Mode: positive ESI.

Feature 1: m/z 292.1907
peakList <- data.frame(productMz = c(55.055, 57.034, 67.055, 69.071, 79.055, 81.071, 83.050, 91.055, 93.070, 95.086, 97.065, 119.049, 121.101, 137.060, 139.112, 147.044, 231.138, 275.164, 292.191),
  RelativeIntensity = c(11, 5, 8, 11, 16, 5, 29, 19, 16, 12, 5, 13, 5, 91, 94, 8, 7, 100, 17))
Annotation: The ion is C17H26NO3+. Collision energy 27.5.
Assigned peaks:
  55.055 C4H7+
  57.034 C3H5O+
  67.055 C5H7+
  69.071 C5H9+
  79.055 C6H7+
  81.071 C6H9+
  83.050 C5H7O+
  91.055 C7H7+
  93.070 C7H9+
  95.086 C7H11+
  97.065 C6H9O+
  119.049 C8H7O+
  121.101 C9H13+
  137.060 C8H9O2+
  139.112 C9H15O+
  147.044 C9H7O2+
  231.138 C15H19O2+ loss of C2H7NO
  275.164 C17H23O3+ loss of NH3
  292.191 C17H26NO3+ (precursor)

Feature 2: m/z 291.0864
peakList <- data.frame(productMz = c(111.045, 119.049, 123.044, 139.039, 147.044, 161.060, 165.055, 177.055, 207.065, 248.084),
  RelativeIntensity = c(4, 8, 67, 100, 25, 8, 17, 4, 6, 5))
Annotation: Putatively epicatechin (C15H14O6, [M+H]+): Oc1cc(O)c2c(c1)OC(c1ccc(O)c(O)c1)C(O)C2 Alternative with the same formula: 3`,4,4`,5,7-Pentahydroxyflavan (Oc1cc(O)c2c(c1)OC(c1ccc(O)c(O)c1)CC2O). Compound class: Flavonoids. Collision energy 27.5.
Assigned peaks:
  111.045 C6H7O2+
  119.049 C8H7O+
  123.044 C7H7O2+
  139.039 C7H7O3+
  147.044 C9H7O2+
  161.060 C10H9O2+
  165.055 C9H9O3+
  177.055 C10H9O3+
  207.065 C11H11O4+ loss of C4H4O2

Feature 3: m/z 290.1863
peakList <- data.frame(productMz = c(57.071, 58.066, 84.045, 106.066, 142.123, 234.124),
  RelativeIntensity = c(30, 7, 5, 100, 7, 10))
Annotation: The ion is C16H24N3O2+. Collision energy 27.5.
Assigned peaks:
  57.071 C4H9+
  58.066 C3H8N+
  84.045 C4H6NO+
  106.066 C7H8N+
  142.123 C8H16NO+
  234.124 C12H16N3O2+ loss of C4H8

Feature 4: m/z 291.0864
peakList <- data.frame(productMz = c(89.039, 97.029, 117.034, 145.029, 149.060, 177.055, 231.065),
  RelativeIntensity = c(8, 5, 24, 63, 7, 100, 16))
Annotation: Likely formula C15H14O6 ([M+H]+, ion C15H15O6+). Class: Cinnamic acids and derivatives. Collision energy 27.5.
Assigned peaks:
  89.039 C7H5+
  97.029 C5H5O2+
  117.034 C8H5O+
  145.029 C9H5O2+
  149.060 C9H9O2+
  177.055 C10H9O3+
  231.065 C13H11O4+ loss of C2H4O2

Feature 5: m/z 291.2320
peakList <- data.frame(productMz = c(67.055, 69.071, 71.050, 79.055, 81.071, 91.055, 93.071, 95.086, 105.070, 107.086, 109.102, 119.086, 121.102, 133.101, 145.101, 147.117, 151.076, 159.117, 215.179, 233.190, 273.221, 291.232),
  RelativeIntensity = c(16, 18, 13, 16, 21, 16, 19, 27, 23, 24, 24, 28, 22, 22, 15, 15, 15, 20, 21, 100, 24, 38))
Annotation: The ion is C19H31O2+. Collision energy 27.5.
Assigned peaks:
  67.055 C5H7+
  69.071 C5H9+
  71.050 C4H7O+
  79.055 C6H7+
  81.071 C6H9+
  91.055 C7H7+
  93.071 C7H9+
  95.086 C7H11+
  105.070 C8H9+
  107.086 C8H11+
  109.102 C8H13+
  119.086 C9H11+
  121.102 C9H13+
  133.101 C10H13+
  145.101 C11H13+
  147.117 C11H15+
  151.076 C9H11O2+
  159.117 C12H15+
  215.179 C16H23+ loss of C3H8O2
  233.190 C16H25O+ loss of C3H6O
  273.221 C19H29O+ loss of H2O
  291.232 C19H31O2+ (precursor)

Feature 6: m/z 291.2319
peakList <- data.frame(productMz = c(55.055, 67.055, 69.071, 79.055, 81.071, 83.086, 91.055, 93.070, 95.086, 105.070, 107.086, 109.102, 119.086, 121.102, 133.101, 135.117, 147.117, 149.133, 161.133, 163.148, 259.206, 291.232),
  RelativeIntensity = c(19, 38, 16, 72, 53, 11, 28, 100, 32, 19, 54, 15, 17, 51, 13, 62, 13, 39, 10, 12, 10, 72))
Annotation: The ion is C19H31O2+. Class: Fatty Acyls. Collision energy 27.5.
Assigned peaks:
  55.055 C4H7+
  67.055 C5H7+
  69.071 C5H9+
  79.055 C6H7+
  81.071 C6H9+
  83.086 C6H11+
  91.055 C7H7+
  93.070 C7H9+
  95.086 C7H11+
  105.070 C8H9+
  107.086 C8H11+
  109.102 C8H13+
  119.086 C9H11+
  121.102 C9H13+
  133.101 C10H13+
  135.117 C10H15+
  147.117 C11H15+
  149.133 C11H17+
  161.133 C12H17+
  163.148 C12H19+
  259.206 C18H27O+ loss of CH4O
  291.232 C19H31O2+ (precursor)

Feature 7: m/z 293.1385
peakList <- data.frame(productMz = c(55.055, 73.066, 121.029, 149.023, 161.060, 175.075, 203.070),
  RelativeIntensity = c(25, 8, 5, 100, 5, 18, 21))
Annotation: The ion is C16H21O5+. Class: Benzene and substituted derivatives. Collision energy 27.5.
Assigned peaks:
  55.055 C4H7+
  73.066 C4H9O+
  121.029 C7H5O2+
  149.023 C8H5O3+
  161.060 C10H9O2+
  175.075 C11H11O2+
  203.070 C12H11O3+ loss of C4H10O2

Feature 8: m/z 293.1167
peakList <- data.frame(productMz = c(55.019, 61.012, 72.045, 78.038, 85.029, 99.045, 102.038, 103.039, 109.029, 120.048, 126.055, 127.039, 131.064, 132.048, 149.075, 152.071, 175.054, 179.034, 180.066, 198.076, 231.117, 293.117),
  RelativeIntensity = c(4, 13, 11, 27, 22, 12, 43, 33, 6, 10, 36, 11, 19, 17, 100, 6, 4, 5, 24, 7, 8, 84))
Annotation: The ion is C11H21N2O5S+. Collision energy 27.5.
Assigned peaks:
  55.019 C3H3O+
  61.012 C2H5S+
  72.045 C3H6NO+
  78.038 C2H8NS+
  85.029 C4H5O2+
  99.045 C5H7O2+
  102.038 C4H8NS+
  103.039 C4H7O3+
  109.029 C6H5O2+
  120.048 C4H10NOS+
  126.055 C6H8NO2+
  127.039 C6H7O3+
  131.064 C5H11N2S+
  132.048 C5H10NOS+
  149.075 C5H13N2OS+
  152.071 C8H10NO2+
  175.054 C6H11N2O2S+
  180.066 C9H10NO3+
  198.076 C9H12NO4+ loss of C2H9NOS
  231.117 C10H19N2O2S+ loss of CH2O3
  293.117 C11H21N2O5S+ (precursor)

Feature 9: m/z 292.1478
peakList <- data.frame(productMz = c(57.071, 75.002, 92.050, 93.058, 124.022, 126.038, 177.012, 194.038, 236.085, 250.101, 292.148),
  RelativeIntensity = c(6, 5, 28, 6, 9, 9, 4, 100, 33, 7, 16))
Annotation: Best ion formula, uncertain: C15H22N3OS+. Collision energy 27.5.
Assigned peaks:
  57.071 C4H9+
  92.050 C6H6N+
  124.022 C6H6NS+
  126.038 C6H8NS+
  177.012 C8H5N2OS+
  194.038 C8H8N3OS+ loss of C7H14
  236.085 C11H14N3OS+ loss of C4H8
  250.101 C12H16N3OS+ loss of C3H6
  292.148 C15H22N3OS+ (precursor)
Candidates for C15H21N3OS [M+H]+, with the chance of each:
  CC(C)Oc1cccc(-c2n[nH]c(=S)n2C(C)(C)C)c1 7%
  4-tert-butyl-3-(3-propoxyphenyl)-1H-1,2,4-triazole-5-thione, CCCOc1cccc(-c2n[nH]c(=S)n2C(C)(C)C)c1 6%
  other 87%

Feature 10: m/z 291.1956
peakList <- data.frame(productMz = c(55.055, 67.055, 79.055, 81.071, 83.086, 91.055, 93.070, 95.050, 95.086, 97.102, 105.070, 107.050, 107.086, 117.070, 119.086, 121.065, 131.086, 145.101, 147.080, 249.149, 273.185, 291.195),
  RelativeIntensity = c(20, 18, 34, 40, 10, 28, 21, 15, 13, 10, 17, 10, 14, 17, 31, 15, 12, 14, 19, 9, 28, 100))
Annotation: The ion is C18H27O3+. Collision energy 27.5.
Assigned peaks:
  55.055 C4H7+
  67.055 C5H7+
  79.055 C6H7+
  81.071 C6H9+
  83.086 C6H11+
  91.055 C7H7+
  93.070 C7H9+
  95.050 C6H7O+
  95.086 C7H11+
  97.102 C7H13+
  105.070 C8H9+
  107.050 C7H7O+
  107.086 C8H11+
  117.070 C9H9+
  119.086 C9H11+
  121.065 C8H9O+
  131.086 C10H11+
  145.101 C11H13+
  147.080 C10H11O+
  249.149 C15H21O3+ loss of C3H6
  273.185 C18H25O2+ loss of H2O
  291.195 C18H27O3+ (precursor)

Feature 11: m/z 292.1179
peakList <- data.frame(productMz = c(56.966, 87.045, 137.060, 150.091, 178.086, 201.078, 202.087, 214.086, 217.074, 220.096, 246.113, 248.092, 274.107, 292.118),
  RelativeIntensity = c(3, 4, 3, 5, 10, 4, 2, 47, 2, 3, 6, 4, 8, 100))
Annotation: Likely formula C15H17NO5 ([M+H]+, ion C15H18NO5+). Collision energy 27.5.
Assigned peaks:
  87.045 C4H7O2+
  137.060 C8H9O2+
  150.091 C9H12NO+
  178.086 C10H12NO2+
  202.087 C12H12NO2+ loss of C3H6O3
  214.086 C13H12NO2+ loss of C2H6O3
  220.096 C12H14NO3+ loss of C3H4O2
  246.113 C14H16NO3+ loss of CH2O2
  248.092 C13H14NO4+ loss of C2H4O
  274.107 C15H16NO4+ loss of H2O
  292.118 C15H18NO5+ (precursor)

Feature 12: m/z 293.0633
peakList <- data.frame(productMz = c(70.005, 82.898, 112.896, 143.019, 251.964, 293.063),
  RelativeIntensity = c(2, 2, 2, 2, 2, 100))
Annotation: No annotation. Collision energy 27.5.

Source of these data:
Source given for the study: Adiantum capillus-veneris
Acquired on: Q Exactive
Title: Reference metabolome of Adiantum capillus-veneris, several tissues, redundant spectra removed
